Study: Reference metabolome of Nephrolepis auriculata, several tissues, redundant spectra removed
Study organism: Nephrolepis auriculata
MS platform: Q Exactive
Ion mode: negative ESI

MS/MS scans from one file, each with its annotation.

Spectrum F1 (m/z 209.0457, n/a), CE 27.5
72.9931 | 37 = C2HO3-
91.0556 | 2
101.0397 | 2
103.0558 | 1
117.0345 | 1
119.0503 | 13 = C8H7O- loss of C2H2O4
121.0295 | 1
135.0453 | 7 = C8H7O2- loss of C2H2O3
147.0453 | 41 = C9H7O2- loss of CH2O3
148.0484 | 1
163.0402 | 5 = C9H7O3- loss of CH2O2
191.0351 | 100 = C10H7O4- loss of H2O
192.0382 | 5
209.0456 | 37 = precursor
Interpretation: Composition C10H9O5-; not identified further.

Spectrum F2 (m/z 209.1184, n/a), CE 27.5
57.0345 | 3
59.0139 | 3
61.9884 | 26
65.0035 | 2
71.0139 | 9 = C3H3O2-
91.0191 | 2
92.9986 | 4
93.0347 | 4 = C6H5O-
94.0300 | 2
97.0660 | 2
121.0297 | 100 = C7H5O2- loss of C5H12O
122.0333 | 3
124.0405 | 6
125.0975 | 4
137.0243 | 2
151.1130 | 14 = C10H15O- loss of C2H2O2
163.1127 | 4 = C11H15O- loss of CH2O2
164.9829 | 2
165.1285 | 9 = C11H17O- loss of CO2
181.1237 | 16 = C11H17O2- loss of CO
191.1078 | 8 = C12H15O2- loss of H2O
209.1184 | 40 = precursor
Interpretation: Composition C12H17O3-; not identified further.

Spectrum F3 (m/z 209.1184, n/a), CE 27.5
57.0344 | 6 = C3H5O-
59.0138 | 92 = C2H3O2-
69.0345 | 5 = C4H5O-
71.0138 | 5 = C3H3O2-
83.0505 | 5 = C5H7O-
93.0348 | 4 = C6H5O-
93.0711 | 6 = C7H9-
119.0868 | 34 = C9H11- loss of C3H6O3
121.0297 | 100 = C7H5O2- loss of C5H12O
124.0405 | 6
135.1183 | 40 = C10H15- loss of C2H2O3
147.1184 | 52 = C11H15- loss of CH2O3
148.1216 | 4
165.1284 | 10 = C11H17O- loss of CO2
179.1080 | 26 = C11H15O2- loss of CH2O
180.0025 | 5
181.1232 | 6 = C11H17O2- loss of CO
191.1078 | 21 = C12H15O2- loss of H2O
209.1186 | 44 = precursor
Interpretation: Composition C12H17O3-; not identified further.

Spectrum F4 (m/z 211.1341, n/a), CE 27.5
59.0139 | 8 = C2H3O2-
69.0347 | 1
70.9272 | 1
79.0239 | 1
81.0344 | 1
83.0503 | 2 = C5H7O-
121.1026 | 1
149.1337 | 2 = C11H17- loss of CH2O3
155.1074 | 1
163.1128 | 1 = C11H15O- loss of CH4O2
165.1288 | 1
167.1076 | 2 = C10H15O2- loss of C2H4O
167.1443 | 1
175.1140 | 1
181.1236 | 18 = C11H17O2- loss of CH2O
182.1267 | 1
183.1391 | 5 = C11H19O2- loss of CO
191.1081 | 1
193.1234 | 33 = C12H17O2- loss of H2O
194.1274 | 1
211.1340 | 100 = precursor
Interpretation: Composition C12H19O3-; not identified further. Class: Fatty Acyls.

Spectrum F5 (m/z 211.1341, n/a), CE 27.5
59.0137 | 1
61.9883 | 2
69.0346 | 1 = C4H5O-
83.0503 | 1
95.0138 | 1 = C5H3O2-
123.0086 | 1
167.1070 | 1
167.1445 | 2 = C11H19O- loss of CO2
183.1391 | 15 = C11H19O2- loss of CO
193.1235 | 4 = C12H17O2- loss of H2O
211.1340 | 100 = precursor
Interpretation: Composition C12H19O3-; not identified further. Class: Fatty Acyls.

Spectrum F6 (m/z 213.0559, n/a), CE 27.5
91.0190 | 34
92.0225 | 1
121.0301 | 1 = C7H5O2- loss of C6H4O
135.0090 | 32
136.0121 | 1
141.0711 | 1 = C11H9- loss of C2O3
143.0504 | 1 = C10H7O- loss of C3H2O2
153.0195 | 9
169.0661 | 13 = C12H9O- loss of CO2
170.0693 | 1
171.0455 | 1 = C11H7O2- loss of C2H2O
213.0558 | 100 = precursor
Interpretation: [M-H]- of 2,4-Dihydroxybenzophenone (C13H10O3); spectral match. O=C(c1ccccc1)c1ccc(O)cc1O A positional isomer or stereoisomer could give the same spectrum.

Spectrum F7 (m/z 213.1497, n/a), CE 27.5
57.0343 | 1 = C3H5O-
59.0137 | 1 = C2H3O2-
61.9884 | 1
64.0274 | 1
69.0348 | 1 = C4H5O-
83.0503 | 1 = C5H7O-
97.0659 | 1 = C6H9O-
111.0814 | 1 = C7H11O-
120.8994 | 1
123.0085 | 1
163.2133 | 1
167.1441 | 1 = C11H19O- loss of CH2O2
169.0662 | 1
169.1230 | 1 = C10H17O2- loss of C2H4O
176.9836 | 1
183.1394 | 5 = C11H19O2- loss of CH2O
194.9945 | 1
195.1390 | 5 = C12H19O2- loss of H2O
197.9934 | 1
205.2031 | 1
211.1347 | 1
213.1497 | 100 = precursor
Interpretation: Composition C12H21O3-; not identified further.

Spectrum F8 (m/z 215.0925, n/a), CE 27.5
57.0344 | 2
59.0137 | 1
75.0085 | 3
83.0502 | 2
85.0661 | 1
97.0658 | 2
121.0293 | 1
123.0814 | 4
125.0973 | 17 = C8H13O- loss of C2H2O4
127.1125 | 3
135.0102 | 2
143.1073 | 4 = C8H15O2- loss of C2O3
144.0087 | 3
153.0918 | 5 = C9H13O2- loss of CH2O3
159.0450 | 3
161.0237 | 3
162.0275 | 1
171.1027 | 100 = C9H15O3- loss of CO2
172.1059 | 4
187.0398 | 2
200.0475 | 4
215.0919 | 60 = precursor
Interpretation: Likely formula C10H16O5 ([M-H]-, ion C10H15O5-).
